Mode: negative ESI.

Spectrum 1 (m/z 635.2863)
59.0138 (22) <C2H3O2->
61.9883 (11)
121.0296 (100) <C7H5O2->
227.1075 (7) <C15H15O2->
259.1337 (9) <C16H19O3->
563.2634 (6)
593.2753 (55) <C34H41O9- (loss of C2H2O)>
594.2780 (7)
635.2857 (100) <C36H43O10- precursor>
Call: Ion formula C36H43O10-; adduct and structure open. Collision energy 27.5.

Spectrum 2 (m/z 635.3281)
59.0138 (100) <C2H3O2->
61.9883 (16)
71.0138 (14) <C3H3O2->
72.9931 (4) <C2HO3->
73.0294 (7) <C3H5O2->
85.0296 (10) <C4H5O2->
87.0087 (10) <C3H3O3->
89.0245 (4)
99.0452 (8) <C5H7O2->
101.0244 (10) <C4H5O3->
113.0243 (7) <C5H5O3->
209.1181 (4)
283.2276 (4)
473.2533 (5)
487.2698 (56) <C28H39O7- (loss of C2H12O7)>
488.2727 (6)
515.2578 (6)
515.3245 (4) <C27H47O9- (loss of C3H4O5)>
531.2527 (8)
591.3393 (92) <C29H51O12- (loss of CO2)>
592.3441 (10)
635.3282 (16) <C30H51O14- precursor>
Call: Ion formula C30H51O14-; adduct and structure open. Collision energy 27.5.

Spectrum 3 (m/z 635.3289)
57.0344 (4)
59.0138 (85) <C2H3O2->
61.9883 (4)
71.0138 (11) <C3H3O2->
73.0294 (5) <C3H5O2->
85.0295 (7) <C4H5O2->
87.0089 (3)
89.0245 (4)
101.0244 (8) <C4H5O3->
113.0247 (5) <C5H5O3->
171.1025 (4)
281.2484 (3)
283.2281 (6) <C17H31O3->
591.3384 (100) <C29H51O12- (loss of CO2)>
592.3422 (11)
635.3280 (4) <C30H51O14- precursor>
Call: Likely formula C30H52O14 ([M-H]-, ion C30H51O14-). Collision energy 27.5.

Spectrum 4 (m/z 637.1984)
108.0217 (53) <C6H4O2-•>
109.0296 (18) <C6H5O2->
152.0115 (50) <C7H4O4-•>
153.0194 (19) <C7H5O4->
315.0721 (100) <C13H15O9->
316.0756 (4)
Call: Best formula C26H38O18 as [M-H]-; not identified further. Collision energy 27.5.

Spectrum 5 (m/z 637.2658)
59.0138 (7) <C2H3O2->
61.9883 (14)
121.0295 (19) <C7H5O2->
147.0452 (100) <C9H7O2->
209.1182 (13) <C12H17O3->
489.2129 (19) <C26H33O9- (loss of C9H8O2)>
593.2751 (3)
Call: Ion formula C35H41O11-; adduct and structure open. Collision energy 27.5.

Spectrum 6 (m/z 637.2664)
59.0138 (23) <C2H3O2->
61.9883 (19)
71.0137 (4)
99.0450 (5) <C5H7O2->
115.0764 (3)
121.0295 (47) <C7H5O2->
122.0328 (4)
147.0452 (100) <C9H7O2->
148.0486 (4)
209.1175 (5)
489.2139 (12) <C26H33O9- (loss of C9H8O2)>
533.2530 (8)
551.2596 (7)
593.2642 (7)
595.2534 (7)
Call: Ion formula C35H41O11-; adduct and structure open. Collision energy 27.5.

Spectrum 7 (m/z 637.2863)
57.0343 (4) <C3H5O->
59.0138 (100) <C2H3O2->
69.0345 (4) <C4H5O->
71.0138 (7) <C3H3O2->
72.9931 (3)
83.0506 (5) <C5H7O->
85.0296 (4)
87.0454 (7) <C4H7O2->
96.9602 (12)
223.0612 (4)
289.1115 (12)
455.2430 (4)
473.2544 (42) <C27H37O7- (loss of C5H8O6)>
474.2573 (5)
517.2443 (13) <C28H37O9- (loss of C4H8O4)>
533.2765 (60) <C29H41O9- (loss of C3H4O4)>
534.2786 (5)
577.2653 (44) <C30H41O11- (loss of C2H4O2)>
578.2693 (4)
593.2981 (59) <C31H45O11- (loss of CO2)>
594.3009 (7)
605.2225 (4)
Call: Ion formula C32H45O13-; adduct and structure open. Collision energy 27.5.

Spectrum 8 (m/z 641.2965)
59.0138 (88) <C2H3O2->
83.0501 (3)
99.0451 (34) <C5H7O2->
101.0608 (100) <C5H9O2->
211.1340 (6) <C12H19O3->
429.2305 (6) <C25H33O6->
457.2235 (10) <C26H33O7- (loss of C9H12O4)>
497.2184 (4)
515.2281 (12)
557.2385 (44)
558.2427 (5)
581.2732 (3)
641.2961 (47) <C35H45O11- precursor>
Call: Likely formula C35H46O11 ([M-H]-, ion C35H45O11-). Likely class: Prenol lipids. Collision energy 27.5.

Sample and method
Species named by the depositors: Melia azedarach
Instrument: Q Exactive
Data set: Reference metabolome of Melia azedarach, several tissues, redundant spectra removed
